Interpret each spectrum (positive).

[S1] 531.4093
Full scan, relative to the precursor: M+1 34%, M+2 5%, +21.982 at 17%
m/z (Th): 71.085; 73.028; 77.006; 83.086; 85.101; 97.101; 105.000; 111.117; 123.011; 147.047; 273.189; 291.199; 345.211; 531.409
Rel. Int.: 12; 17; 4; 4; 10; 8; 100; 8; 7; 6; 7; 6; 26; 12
Ion formula C30H59O5S+; adduct and structure open. Class: Carboxylic acids and derivatives. (p = 1.00). Eluted at 342 s. Energy setting: 35.

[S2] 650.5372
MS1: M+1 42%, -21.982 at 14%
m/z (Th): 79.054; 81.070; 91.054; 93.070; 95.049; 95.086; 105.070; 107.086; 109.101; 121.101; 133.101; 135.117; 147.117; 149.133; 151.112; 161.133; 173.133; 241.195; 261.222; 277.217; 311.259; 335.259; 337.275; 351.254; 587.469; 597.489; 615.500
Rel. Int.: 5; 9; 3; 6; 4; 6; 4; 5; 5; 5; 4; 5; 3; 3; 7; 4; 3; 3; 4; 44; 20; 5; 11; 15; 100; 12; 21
Likely formula C39H68O6 ([M+NH4]+, ion C39H72NO6+). (p = 0.74). Eluted at 292 s. Energy setting: 35.

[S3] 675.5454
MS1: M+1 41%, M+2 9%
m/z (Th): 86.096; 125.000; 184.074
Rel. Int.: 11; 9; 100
Ion formula C37H76N2O6P+; adduct and structure open. (p = 1.00). Eluted at 317 s. Energy setting: 35.

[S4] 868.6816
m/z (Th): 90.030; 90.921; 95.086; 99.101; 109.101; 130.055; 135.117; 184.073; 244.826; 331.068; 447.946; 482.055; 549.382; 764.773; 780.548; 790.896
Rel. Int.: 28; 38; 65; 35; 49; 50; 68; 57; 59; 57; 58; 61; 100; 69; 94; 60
Lipid: PC 42:3 (C50H94NO8P, [M+H]+). Sum composition; the individual chains are not resolved. Eluted at 404 s. Energy setting: 35.

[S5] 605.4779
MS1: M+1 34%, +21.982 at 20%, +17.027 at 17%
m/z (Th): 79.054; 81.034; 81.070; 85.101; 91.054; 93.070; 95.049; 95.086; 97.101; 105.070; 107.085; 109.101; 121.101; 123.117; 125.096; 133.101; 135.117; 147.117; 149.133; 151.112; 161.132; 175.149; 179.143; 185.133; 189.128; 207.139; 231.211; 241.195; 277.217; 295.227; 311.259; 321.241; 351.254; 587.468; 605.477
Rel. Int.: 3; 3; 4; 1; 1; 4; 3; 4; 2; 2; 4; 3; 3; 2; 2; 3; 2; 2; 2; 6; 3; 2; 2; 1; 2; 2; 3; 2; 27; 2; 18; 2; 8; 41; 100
Ion formula C37H65O6+; adduct and structure open. (p = 0.97). Eluted at 288 s. Energy setting: 35.

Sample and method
Source: Homo sapiens
MS platform: Obitrap ID-X Tribrid
Time: 2-10 days (fresh, pre-placement)
Method: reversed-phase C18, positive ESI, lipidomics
Material: tibial bone
Decomposition stage: Fresh
Clinical group: deceased body donor
Dataset: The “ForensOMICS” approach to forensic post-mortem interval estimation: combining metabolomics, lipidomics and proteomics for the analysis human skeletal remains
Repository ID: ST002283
